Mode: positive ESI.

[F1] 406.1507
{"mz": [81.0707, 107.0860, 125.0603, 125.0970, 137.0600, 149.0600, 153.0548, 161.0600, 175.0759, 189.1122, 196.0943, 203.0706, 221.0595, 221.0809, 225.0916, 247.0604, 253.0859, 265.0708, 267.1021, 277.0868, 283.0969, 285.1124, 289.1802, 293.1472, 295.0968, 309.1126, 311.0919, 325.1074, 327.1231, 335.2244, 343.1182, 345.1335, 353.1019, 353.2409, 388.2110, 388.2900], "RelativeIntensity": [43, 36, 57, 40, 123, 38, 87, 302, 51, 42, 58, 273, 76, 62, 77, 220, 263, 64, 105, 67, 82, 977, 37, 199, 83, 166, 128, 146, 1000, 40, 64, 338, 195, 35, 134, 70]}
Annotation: Fragment formulas: 345.1335 C19H21O6+, 327.1231 C19H19O5+, 285.1124 C17H17O4+. Likely formula C20H20O8 ([M+NH4]+, ion C20H24NO8+). RT = 5.4 min.
Possible structures for C20H20O8 [M+NH4]+ (probability): COc1cc(C2Oc3c(OC)cc(CCC(=O)O)cc3C2C(=O)O)ccc1O (in silico) (0.12); COc1cc(C2OC(O)C3C(c4ccc(O)c(OC)c4)OC(=O)C23)ccc1O (0.04); COc1cc(C2c3cc(O)c(OC)cc3C(CC(=O)O)C2C(=O)O)ccc1O (0.04); other (0.80)

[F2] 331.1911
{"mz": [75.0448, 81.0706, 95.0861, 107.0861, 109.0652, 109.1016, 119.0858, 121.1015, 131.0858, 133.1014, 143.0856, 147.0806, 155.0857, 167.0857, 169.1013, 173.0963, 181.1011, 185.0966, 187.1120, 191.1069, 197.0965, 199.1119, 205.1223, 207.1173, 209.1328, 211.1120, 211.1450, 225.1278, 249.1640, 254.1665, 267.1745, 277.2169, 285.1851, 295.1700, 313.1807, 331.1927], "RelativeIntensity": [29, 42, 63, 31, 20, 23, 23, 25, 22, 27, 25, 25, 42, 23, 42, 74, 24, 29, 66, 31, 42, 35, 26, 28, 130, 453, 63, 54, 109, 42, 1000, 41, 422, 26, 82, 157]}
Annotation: Ion formula C20H27O4+; adduct and structure open. Class: Prenol lipids. RT = 5.5 min

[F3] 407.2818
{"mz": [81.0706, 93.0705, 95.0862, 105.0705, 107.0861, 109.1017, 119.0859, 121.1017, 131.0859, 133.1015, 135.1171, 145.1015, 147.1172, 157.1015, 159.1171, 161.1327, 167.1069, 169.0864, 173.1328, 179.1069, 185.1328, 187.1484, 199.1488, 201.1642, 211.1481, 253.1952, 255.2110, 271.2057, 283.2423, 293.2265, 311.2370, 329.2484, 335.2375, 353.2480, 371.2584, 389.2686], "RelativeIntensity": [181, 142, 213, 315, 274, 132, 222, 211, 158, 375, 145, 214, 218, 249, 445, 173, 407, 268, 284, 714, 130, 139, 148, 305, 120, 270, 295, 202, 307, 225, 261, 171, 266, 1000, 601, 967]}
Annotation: Fragment formulas: 389.2686 C24H37O4+, 353.2480 C24H33O2+. Likely formula C24H38O5 ([M+H]+, ion C24H39O5+). Class: Steroids and steroid derivatives. RT = 5.6 min

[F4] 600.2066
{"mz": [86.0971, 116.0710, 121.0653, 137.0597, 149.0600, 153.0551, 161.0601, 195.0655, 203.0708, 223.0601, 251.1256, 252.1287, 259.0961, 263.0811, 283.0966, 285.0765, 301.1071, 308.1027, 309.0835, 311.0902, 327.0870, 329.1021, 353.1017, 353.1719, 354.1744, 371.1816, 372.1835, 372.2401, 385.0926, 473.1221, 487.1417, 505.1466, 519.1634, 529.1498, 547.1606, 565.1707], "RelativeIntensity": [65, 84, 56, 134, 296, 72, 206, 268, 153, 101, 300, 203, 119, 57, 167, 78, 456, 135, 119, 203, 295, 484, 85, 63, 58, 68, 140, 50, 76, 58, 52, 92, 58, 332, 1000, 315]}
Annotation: Fragments: 547.1606 C30H27O10+, 529.1498 C30H25O9+, 329.1021 C18H17O6+, 301.1071 C17H17O5+. Likely formula C30H30O12 ([M+NH4]+, ion C30H34NO12+). RT = 5.8 min

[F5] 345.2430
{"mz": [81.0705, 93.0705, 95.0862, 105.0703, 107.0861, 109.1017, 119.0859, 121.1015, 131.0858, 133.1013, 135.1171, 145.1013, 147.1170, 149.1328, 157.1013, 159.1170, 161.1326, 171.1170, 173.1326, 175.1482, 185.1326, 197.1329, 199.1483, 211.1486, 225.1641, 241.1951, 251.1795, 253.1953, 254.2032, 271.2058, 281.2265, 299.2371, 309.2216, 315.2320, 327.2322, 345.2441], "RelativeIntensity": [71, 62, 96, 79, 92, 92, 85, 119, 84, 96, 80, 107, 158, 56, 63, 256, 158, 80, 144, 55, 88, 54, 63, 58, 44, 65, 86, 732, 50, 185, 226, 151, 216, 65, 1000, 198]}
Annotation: Main product ions: 327.2322 C22H31O2+, 253.1953 C19H25+. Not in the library, but it fragments like androstanedione (CC12CCC3C(CCC4CC(=O)CCC43C)C1CCC2=O) offset by +56.0262 = +C3H4O. Ion C22H33O3+, neutral C22H32O3. The link is tentative. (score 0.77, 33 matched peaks). RT = 5.9 min

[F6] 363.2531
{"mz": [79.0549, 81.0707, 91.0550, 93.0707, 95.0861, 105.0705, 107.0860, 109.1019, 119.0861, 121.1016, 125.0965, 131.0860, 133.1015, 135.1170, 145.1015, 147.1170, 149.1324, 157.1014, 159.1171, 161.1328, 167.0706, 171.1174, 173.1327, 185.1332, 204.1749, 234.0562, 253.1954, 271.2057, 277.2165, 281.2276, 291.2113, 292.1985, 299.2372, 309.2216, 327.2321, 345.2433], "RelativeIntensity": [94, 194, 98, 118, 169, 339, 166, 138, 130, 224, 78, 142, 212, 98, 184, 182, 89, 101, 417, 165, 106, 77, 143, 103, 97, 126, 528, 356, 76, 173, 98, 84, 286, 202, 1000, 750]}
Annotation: Peaks explained: 345.2433 C22H33O3+, 327.2321 C22H31O2+, 159.1171 C12H15+, 133.1015 C10H13+, 121.1016 C9H13+, 105.0705 C8H9+. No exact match. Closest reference: cholic acid, CC(CCC(=O)O)C1CCC2C3C(O)CC4CC(O)CCC4(C)C3CC(O)C12C ([M+H-H2O]+ 391.2843), shifted by -28.0313 (-C2H4). Ion formula C22H35O4+. The formula is firmer than the structure. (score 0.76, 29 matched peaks). RT = 6.1 min

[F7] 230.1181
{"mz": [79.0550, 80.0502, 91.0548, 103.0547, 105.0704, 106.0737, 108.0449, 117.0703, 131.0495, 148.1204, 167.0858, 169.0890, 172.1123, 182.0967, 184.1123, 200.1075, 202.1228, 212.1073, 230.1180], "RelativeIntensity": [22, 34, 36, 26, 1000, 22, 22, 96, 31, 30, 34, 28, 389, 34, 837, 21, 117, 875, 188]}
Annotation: Likely formula C14H15NO2 ([M+H]+, ion C14H16NO2+). RT = 6.2 min.
Possible structures for C14H15NO2 [M+H]+ (probability): Ganodine, O=Cc1ccc(CO)n1CCc1ccccc1 (0.30); O=C(CO)c1cccn1CCc1ccccc1 (in silico) (0.06); other (0.64)

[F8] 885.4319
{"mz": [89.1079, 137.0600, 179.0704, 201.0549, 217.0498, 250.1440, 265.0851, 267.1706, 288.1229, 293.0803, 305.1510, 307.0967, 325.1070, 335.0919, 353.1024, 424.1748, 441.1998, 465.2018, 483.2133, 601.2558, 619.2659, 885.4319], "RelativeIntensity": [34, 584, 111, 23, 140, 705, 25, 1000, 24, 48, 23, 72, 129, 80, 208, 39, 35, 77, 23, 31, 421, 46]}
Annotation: Unassigned. RT = 6.2 min

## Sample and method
Source: Mus musculus
Acquired on: Q Exactive
Study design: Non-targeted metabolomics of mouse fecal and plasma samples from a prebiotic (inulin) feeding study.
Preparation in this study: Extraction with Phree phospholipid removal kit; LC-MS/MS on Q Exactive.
Extract: Phree phospholipid removal kit
Treatment: inulin prebiotic
Material: feces
Project: Plasma and Fecal Samples
Accession: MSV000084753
